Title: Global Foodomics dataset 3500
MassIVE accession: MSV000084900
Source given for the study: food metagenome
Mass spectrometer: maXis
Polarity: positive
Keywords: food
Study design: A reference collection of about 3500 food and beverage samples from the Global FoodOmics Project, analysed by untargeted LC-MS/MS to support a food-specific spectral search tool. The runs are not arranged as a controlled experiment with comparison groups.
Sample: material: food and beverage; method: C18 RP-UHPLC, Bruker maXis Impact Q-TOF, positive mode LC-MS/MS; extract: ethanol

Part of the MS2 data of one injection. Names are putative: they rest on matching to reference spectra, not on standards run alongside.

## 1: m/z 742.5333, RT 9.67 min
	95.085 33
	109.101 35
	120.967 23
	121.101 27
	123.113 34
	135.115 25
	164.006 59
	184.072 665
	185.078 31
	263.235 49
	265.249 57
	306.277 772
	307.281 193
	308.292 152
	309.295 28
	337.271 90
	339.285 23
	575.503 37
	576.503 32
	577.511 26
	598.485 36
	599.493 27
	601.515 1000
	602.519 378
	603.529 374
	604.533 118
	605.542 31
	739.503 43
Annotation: Composition C41H77NO8P+; not identified further. Class: Glycerophospholipids. Confidence 0.99.
Peaks:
  m/z 184.072 C5H15NO4P+
  m/z 263.235 C18H31O+
  m/z 265.249 C18H33O+
  m/z 306.277 C20H36NO+
  m/z 308.292 C20H38NO+
  m/z 337.271 C21H37O3+
  m/z 601.515 C39H69O4+ loss of C2H8NO4P

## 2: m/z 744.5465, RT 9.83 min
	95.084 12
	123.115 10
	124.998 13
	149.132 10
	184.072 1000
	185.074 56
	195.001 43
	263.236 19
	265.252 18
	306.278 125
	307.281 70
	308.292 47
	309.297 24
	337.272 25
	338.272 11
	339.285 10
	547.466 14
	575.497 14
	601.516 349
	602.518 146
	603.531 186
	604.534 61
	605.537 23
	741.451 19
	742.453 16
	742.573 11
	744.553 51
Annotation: Composition C41H79NO8P+; not identified further. Class: Glycerophospholipids. Confidence 0.99.
Peaks:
  m/z 184.072 C5H15NO4P+
  m/z 306.278 C20H36NO+
  m/z 308.292 C20H38NO+
  m/z 601.516 C39H69O4+ loss of C2H10NO4P
  m/z 603.531 C39H71O4+ loss of C2H8NO4P
  m/z 744.553 C41H79NO8P+ precursor

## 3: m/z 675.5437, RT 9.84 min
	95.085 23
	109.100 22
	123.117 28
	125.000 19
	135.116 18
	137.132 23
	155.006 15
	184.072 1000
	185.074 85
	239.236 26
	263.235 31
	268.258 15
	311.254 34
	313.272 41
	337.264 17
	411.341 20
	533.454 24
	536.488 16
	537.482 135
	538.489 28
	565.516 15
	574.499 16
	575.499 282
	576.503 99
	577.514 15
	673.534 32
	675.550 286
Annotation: [M+H]+ of SM 32:1;O2, C37H75N2O6P (rule-based lipid annotation).
Peaks:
  m/z 184.072 C5H15NO4P+

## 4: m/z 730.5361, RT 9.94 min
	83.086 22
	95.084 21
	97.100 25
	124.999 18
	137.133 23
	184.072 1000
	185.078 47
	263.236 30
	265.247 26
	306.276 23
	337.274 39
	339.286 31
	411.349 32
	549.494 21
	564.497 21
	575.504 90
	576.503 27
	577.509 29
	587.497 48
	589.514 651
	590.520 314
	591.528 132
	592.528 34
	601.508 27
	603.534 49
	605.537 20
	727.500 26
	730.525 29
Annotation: Composition C40H77NO8P+; not identified further. Class: Glycerophospholipids. Confidence 0.99.
Peaks:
  m/z 184.072 C5H15NO4P+
  m/z 185.078 C9H13O4+
  m/z 575.504 C37H67O4+ loss of C3H10NO4P
  m/z 589.514 C38H69O4+ loss of C2H8NO4P
  m/z 603.534 C39H71O4+ loss of CH6NO4P

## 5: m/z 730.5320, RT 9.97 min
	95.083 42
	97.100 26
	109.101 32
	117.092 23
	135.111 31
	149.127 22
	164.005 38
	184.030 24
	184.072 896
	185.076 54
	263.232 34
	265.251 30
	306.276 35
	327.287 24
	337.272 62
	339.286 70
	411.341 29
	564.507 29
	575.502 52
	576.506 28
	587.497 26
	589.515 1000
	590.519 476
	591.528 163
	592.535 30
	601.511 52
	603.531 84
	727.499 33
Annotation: Composition C40H77NO8P+; not identified further. Class: Glycerophospholipids. Confidence 0.99.
Peaks:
  m/z 95.083 C7H11+
  m/z 184.072 C5H15NO4P+
  m/z 337.272 C21H37O3+
  m/z 339.286 C21H39O3+
  m/z 575.502 C37H67O4+ loss of C3H10NO4P
  m/z 589.515 C38H69O4+ loss of C2H8NO4P

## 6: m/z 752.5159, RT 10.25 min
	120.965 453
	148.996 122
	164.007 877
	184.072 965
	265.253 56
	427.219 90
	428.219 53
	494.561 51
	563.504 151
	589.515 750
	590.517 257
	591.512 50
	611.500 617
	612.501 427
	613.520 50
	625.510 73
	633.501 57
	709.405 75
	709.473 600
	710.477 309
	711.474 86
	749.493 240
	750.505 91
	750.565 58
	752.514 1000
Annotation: Composition C40H76NNaO8P+; not identified further. Class: Glycerophospholipids. Confidence 0.97.
Peaks:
  m/z 148.996 C2H7NaO4P+
  m/z 164.007 C2H8NNaO4P+
  m/z 265.253 C18H33O+
  m/z 494.561 C34H72N+
  m/z 709.473 C38H71NaO8P+ loss of C2H5N
  m/z 710.477 C37H70NNaO8P+ loss of C3H6
  m/z 752.514 C40H76NNaO8P+ precursor

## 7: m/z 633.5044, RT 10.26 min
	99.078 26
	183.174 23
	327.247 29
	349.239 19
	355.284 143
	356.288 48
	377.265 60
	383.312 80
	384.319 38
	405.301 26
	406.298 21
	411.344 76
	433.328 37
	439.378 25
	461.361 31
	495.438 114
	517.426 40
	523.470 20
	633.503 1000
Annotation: Likely formula C37H70O6 ([M+Na]+, ion C37H70NaO6+). Class: Glycerolipids. Confidence 0.98.
Peaks:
  m/z 183.174 C12H23O+
  m/z 327.247 C17H36NaO4+
  m/z 377.265 C21H38NaO4+
  m/z 433.328 C25H46NaO4+
  m/z 461.361 C27H50NaO4+ loss of C10H20O2
  m/z 517.426 C31H58NaO4+ loss of C6H12O2
  m/z 633.503 C37H70NaO6+ precursor

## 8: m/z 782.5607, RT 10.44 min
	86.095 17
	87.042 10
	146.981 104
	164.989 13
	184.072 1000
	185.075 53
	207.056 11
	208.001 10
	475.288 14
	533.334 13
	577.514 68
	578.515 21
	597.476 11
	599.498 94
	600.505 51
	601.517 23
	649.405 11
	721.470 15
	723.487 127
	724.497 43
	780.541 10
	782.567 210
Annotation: Composition C42H82NNaO8P+; not identified further. Class: Glycerophospholipids. Confidence 0.97.
Peaks:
  m/z 146.981 C2H5NaO4P+
  m/z 723.487 C39H73NaO8P+ loss of C3H9N
  m/z 782.567 C42H82NNaO8P+ precursor

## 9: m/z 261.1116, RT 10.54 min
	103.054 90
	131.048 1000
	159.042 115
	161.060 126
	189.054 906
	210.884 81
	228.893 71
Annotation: [M+H]+ of Isomeranzin (C15H16O4); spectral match. COc1ccc2ccc(=O)oc2c1CC(=O)C(C)C Alternative with the same formula: Meranzin (COc1ccc2ccc(=O)oc2c1CC1OC1(C)C). Belongs to Coumarins and derivatives.
Peaks:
  m/z 103.054 C8H7+ loss of C7H10O4
  m/z 131.048 C9H7O+ loss of C6H10O3
  m/z 159.042 C10H7O2+ loss of C5H10O2
  m/z 161.060 C10H9O2+ loss of C5H8O2
  m/z 189.054 C11H9O3+ loss of C4H8O

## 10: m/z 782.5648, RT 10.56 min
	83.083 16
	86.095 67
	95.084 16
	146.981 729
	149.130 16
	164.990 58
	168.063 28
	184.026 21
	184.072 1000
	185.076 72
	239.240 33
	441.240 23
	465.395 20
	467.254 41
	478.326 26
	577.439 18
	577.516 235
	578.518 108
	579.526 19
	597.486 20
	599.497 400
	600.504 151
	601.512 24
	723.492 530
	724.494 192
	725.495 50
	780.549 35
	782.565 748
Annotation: Composition C42H82NNaO8P+; not identified further. Class: Glycerophospholipids. Confidence 0.97.
Peaks:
  m/z 86.095 C5H12N+
  m/z 146.981 C2H5NaO4P+
  m/z 164.990 C2H7NaO5P+
  m/z 723.492 C39H73NaO8P+ loss of C3H9N
  m/z 782.565 C42H82NNaO8P+ precursor

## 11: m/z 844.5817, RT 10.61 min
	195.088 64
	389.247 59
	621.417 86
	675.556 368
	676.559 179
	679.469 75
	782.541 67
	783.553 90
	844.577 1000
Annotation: Unassigned.

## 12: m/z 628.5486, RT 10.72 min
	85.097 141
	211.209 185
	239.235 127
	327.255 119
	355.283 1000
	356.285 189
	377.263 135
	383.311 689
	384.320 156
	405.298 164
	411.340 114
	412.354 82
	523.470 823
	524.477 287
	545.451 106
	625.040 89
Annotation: Composition C37H74NO6+; not identified further. Class: Glycerolipids. Confidence 1.00.
Peaks:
  m/z 239.235 C16H31O+
  m/z 355.283 C21H39O4+
  m/z 383.311 C23H43O4+
  m/z 411.340 C25H47O4+
  m/z 523.470 C33H63O4+ loss of C4H11NO2

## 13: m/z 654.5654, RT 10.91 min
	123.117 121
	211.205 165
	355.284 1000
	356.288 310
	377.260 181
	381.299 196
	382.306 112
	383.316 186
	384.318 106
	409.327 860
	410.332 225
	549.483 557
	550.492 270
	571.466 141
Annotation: Composition C39H76NO6+; not identified further. Class: Glycerolipids. Confidence 1.00.
Peaks:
  m/z 123.117 C9H15+
  m/z 211.205 C14H27O+
  m/z 355.284 C21H39O4+
  m/z 381.299 C23H41O4+
  m/z 383.316 C23H43O4+
  m/z 409.327 C25H45O4+
  m/z 549.483 C35H65O4+ loss of C4H11NO2
  m/z 550.492 C38H64NO+ loss of CH12O5

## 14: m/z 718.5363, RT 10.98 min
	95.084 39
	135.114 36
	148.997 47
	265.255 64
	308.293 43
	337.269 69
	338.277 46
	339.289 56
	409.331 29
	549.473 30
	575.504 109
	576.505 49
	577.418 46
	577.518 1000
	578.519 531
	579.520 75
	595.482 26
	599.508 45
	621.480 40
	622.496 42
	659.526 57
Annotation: PE 34:1, C39H76NO8P, [M+H]+; phosphatidylethanolamine by its class-specific fragments.
Peaks:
  m/z 308.293 C20H38NO+
  m/z 337.269 C21H37O3+
  m/z 338.277 C17H41NO3P+
  m/z 339.289 C21H39O3+
  m/z 575.504 C37H67O4+ loss of C2H10NO4P
  m/z 577.418 C31H62O7P+ loss of C8H15NO
  m/z 577.518 C37H69O4+ loss of C2H8NO4P
  m/z 578.519 C33H73NO4P+ loss of C6H4O4
  m/z 621.480 C34H70O7P+ loss of C5H7NO

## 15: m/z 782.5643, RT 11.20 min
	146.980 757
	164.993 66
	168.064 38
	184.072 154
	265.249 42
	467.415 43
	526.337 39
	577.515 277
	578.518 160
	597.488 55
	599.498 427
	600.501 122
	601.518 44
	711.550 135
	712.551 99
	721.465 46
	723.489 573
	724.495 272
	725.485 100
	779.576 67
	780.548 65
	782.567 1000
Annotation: Likely formula C42H82NO8P ([M+Na]+, ion C42H82NNaO8P+). Class: Glycerophospholipids. Confidence 0.92.
Peaks:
  m/z 146.980 C2H5NaO4P+
  m/z 168.064 C8H10NO3+
  m/z 467.415 C31H56NaO+
  m/z 723.489 C39H73NaO8P+ loss of C3H9N
  m/z 782.567 C42H82NNaO8P+ precursor

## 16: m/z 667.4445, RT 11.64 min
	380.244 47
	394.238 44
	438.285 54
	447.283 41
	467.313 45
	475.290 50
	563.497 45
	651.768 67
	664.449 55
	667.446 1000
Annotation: Unknown.

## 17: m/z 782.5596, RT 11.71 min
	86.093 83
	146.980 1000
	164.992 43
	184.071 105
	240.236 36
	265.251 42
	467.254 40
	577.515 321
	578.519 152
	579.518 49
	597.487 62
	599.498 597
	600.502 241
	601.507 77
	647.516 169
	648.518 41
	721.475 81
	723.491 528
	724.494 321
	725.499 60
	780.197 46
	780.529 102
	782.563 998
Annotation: Likely formula C42H82NO8P ([M+Na]+, ion C42H82NNaO8P+). Class: Glycerophospholipids. Confidence 0.94.
Peaks:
  m/z 146.980 C2H5NaO4P+
  m/z 164.992 C2H7NaO5P+
  m/z 723.491 C39H73NaO8P+ loss of C3H9N
  m/z 724.494 C38H72NNaO8P+ loss of C4H10
  m/z 782.563 C42H82NNaO8P+ precursor

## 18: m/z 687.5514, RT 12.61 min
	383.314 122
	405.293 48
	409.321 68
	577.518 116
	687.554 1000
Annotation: Likely formula C41H76O6 ([M+Na]+, ion C41H76NaO6+). Class: Glycerolipids. Confidence 0.90.

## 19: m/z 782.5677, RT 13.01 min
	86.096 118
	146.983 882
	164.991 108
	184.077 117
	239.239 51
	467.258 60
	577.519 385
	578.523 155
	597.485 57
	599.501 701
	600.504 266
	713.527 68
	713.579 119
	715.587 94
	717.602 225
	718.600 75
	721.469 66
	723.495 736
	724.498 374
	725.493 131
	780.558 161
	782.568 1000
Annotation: Likely formula C42H82NO8P ([M+Na]+, ion C42H82NNaO8P+). Class: Glycerophospholipids. Confidence 0.93.
Peaks:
  m/z 86.096 C5H12N+
  m/z 164.991 C2H7NaO5P+
  m/z 184.077 C12H10NO+
  m/z 723.495 C39H73NaO8P+ loss of C3H9N
  m/z 782.568 C42H82NNaO8P+ precursor

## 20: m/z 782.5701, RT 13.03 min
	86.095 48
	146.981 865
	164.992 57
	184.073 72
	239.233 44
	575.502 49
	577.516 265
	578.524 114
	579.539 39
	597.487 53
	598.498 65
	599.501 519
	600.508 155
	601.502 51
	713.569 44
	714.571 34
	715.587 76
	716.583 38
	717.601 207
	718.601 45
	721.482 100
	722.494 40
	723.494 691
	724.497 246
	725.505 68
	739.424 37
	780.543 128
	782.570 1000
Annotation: Likely formula C42H82NO8P ([M+Na]+, ion C42H82NNaO8P+). Class: Glycerophospholipids. Confidence 0.92.
Peaks:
  m/z 86.095 C5H12N+
  m/z 146.981 C2H5NaO4P+
  m/z 164.992 C2H7NaO5P+
  m/z 239.233 C16H31O+
  m/z 723.494 C39H73NaO8P+ loss of C3H9N
  m/z 725.505 C39H75NaO8P+ loss of C3H7N
  m/z 782.570 C42H82NNaO8P+ precursor

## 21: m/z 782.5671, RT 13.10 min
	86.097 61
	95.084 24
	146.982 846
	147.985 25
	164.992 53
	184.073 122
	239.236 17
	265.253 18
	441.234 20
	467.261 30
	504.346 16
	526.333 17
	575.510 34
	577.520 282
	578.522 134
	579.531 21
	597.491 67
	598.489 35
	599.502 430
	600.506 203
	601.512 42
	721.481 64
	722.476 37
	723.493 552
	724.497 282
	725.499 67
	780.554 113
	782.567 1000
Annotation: Likely formula C42H82NO8P ([M+Na]+, ion C42H82NNaO8P+). Class: Glycerophospholipids. Confidence 0.94.
Peaks:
  m/z 86.097 C5H12N+
  m/z 164.992 C2H7NaO5P+
  m/z 723.493 C39H73NaO8P+ loss of C3H9N
  m/z 782.567 C42H82NNaO8P+ precursor

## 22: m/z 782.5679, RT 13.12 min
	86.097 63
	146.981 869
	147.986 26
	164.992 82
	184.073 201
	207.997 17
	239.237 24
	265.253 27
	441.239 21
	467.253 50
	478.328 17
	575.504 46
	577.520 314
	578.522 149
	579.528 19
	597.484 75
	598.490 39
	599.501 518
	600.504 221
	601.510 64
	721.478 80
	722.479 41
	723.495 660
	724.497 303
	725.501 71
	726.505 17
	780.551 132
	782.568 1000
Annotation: Likely formula C42H82NO8P ([M+Na]+, ion C42H82NNaO8P+). Class: Glycerophospholipids. Confidence 0.95.
Peaks:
  m/z 86.097 C5H12N+
  m/z 146.981 C2H5NaO4P+
  m/z 164.992 C2H7NaO5P+
  m/z 467.253 C23H41NaO6P+
  m/z 723.495 C39H73NaO8P+ loss of C3H9N
  m/z 782.568 C42H82NNaO8P+ precursor

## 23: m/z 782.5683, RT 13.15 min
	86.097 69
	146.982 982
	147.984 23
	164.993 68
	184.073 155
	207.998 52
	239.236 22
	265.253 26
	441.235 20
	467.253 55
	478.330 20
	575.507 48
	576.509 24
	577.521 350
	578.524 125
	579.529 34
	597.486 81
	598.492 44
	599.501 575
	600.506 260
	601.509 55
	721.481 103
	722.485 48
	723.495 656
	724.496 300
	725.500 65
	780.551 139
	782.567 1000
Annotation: Likely formula C42H82NO8P ([M+Na]+, ion C42H82NNaO8P+). Class: Glycerophospholipids. Confidence 0.95.
Peaks:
  m/z 86.097 C5H12N+
  m/z 467.253 C23H41NaO6P+
  m/z 575.507 C37H67O4+
  m/z 723.495 C39H73NaO8P+ loss of C3H9N
  m/z 782.567 C42H82NNaO8P+ precursor

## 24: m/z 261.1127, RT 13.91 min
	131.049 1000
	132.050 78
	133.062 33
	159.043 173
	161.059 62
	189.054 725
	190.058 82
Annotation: Composition C15H17O4+; not identified further. Class: Coumarins and derivatives. Confidence 1.00.
Peaks:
  m/z 131.049 C9H7O+ loss of C6H10O3
  m/z 159.043 C10H7O2+ loss of C5H10O2
  m/z 161.059 C10H9O2+ loss of C5H8O2
  m/z 189.054 C11H9O3+ loss of C4H8O
